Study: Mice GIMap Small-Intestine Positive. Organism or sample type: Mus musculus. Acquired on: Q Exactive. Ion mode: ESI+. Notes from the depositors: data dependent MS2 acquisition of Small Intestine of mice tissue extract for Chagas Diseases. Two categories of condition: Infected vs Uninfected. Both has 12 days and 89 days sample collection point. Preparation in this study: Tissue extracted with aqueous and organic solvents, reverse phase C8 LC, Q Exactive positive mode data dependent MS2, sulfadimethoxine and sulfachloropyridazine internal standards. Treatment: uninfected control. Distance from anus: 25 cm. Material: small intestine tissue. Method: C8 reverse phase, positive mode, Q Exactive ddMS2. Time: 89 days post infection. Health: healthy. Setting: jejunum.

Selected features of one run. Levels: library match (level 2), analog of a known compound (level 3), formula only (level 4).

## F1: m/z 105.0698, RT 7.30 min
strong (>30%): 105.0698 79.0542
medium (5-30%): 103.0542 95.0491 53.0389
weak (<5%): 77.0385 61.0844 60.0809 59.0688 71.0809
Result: The ion is C8H9+. Confidence 0.94.
Peak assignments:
  105.0698 precursor
  79.0542 C6H7+ loss of C2H2
  77.0385 C6H5+ loss of C2H4
  53.0389 C4H5+ loss of C4H4

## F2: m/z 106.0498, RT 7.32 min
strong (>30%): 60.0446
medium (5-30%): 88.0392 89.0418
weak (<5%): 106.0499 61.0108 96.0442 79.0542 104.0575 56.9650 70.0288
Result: Ion C3H8NO3+, likely [M+H]+ of C3H7NO3; structure open. Likely class: Carboxylic acids and derivatives. Confidence 0.96.
Peak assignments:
  106.0499 precursor
  88.0392 C3H6NO2+ loss of H2O
  60.0446 C2H6NO+ loss of CH2O2
Candidates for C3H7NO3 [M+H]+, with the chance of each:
  SERINE, NC(CO)C(=O)O 0.49
  not listed 0.51

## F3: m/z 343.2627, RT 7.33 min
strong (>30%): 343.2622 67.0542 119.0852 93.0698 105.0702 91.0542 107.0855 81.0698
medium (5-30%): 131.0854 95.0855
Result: The ion is C23H35O2+. Confidence 1.00.
Peak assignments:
  343.2622 precursor
  131.0854 C10H11+
  119.0852 C9H11+
  107.0855 C8H11+
  105.0702 C8H9+
  95.0855 C7H11+
  93.0698 C7H9+
  91.0542 C7H7+
  81.0698 C6H9+
  67.0542 C5H7+

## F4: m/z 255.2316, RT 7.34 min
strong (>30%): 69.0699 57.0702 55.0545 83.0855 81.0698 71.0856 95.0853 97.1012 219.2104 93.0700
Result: The ion is C16H31O2+. Likely class: Fatty Acyls. Confidence 1.00.
Peak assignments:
  219.2104 C16H27+ loss of 2 H2O
  97.1012 C7H13+
  95.0853 C7H11+
  93.0700 C7H9+
  83.0855 C6H11+
  81.0698 C6H9+
  71.0856 C5H11+
  69.0699 C5H9+
  57.0702 C4H9+
  55.0545 C4H7+

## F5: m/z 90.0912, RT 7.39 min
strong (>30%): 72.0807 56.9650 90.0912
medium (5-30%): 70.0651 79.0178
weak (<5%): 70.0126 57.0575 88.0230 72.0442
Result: Ion C4H12NO+, likely [M+H]+ of C4H11NO; structure open. Likely class: Organonitrogen compounds. Confidence 1.00.
Peak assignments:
  90.0912 precursor
  72.0807 C4H10N+ loss of H2O
Candidates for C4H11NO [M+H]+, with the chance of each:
  Dimethylethanolamine, CN(C)CCO 0.50
  not listed 0.50

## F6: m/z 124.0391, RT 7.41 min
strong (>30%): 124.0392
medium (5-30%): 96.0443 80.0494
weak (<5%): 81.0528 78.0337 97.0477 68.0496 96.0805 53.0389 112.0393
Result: Level 2: nicotinic acid | C6H5NO2 | [M+H]+ | O=C(O)c1cccnc1 Could also be Isonicotinic acid (O=C(O)c1ccncc1). Class: Organoheterocyclic compounds > Pyridines and derivatives.
Peak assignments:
  124.0392 precursor
  96.0443 C5H6NO+ loss of CO
  80.0494 C5H6N+ loss of CO2
  78.0337 C5H4N+ loss of CH2O2
  68.0496 C4H6N+ loss of C2O2
  53.0389 C4H5+ loss of C2HNO2

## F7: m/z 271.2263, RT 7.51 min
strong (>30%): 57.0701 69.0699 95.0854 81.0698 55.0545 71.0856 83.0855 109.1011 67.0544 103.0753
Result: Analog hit: MG 18:1 | [M+H-H2O]+ | delta -68.0626 | -C5H8. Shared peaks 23, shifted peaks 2. That gives C16H31O3+. The link is tentative.
Peak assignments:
  109.1011 C8H13+
  95.0854 C7H11+
  83.0855 C6H11+
  81.0698 C6H9+
  71.0856 C5H11+
  69.0699 C5H9+
  67.0544 C5H7+
  57.0701 C4H9+
  55.0545 C4H7+
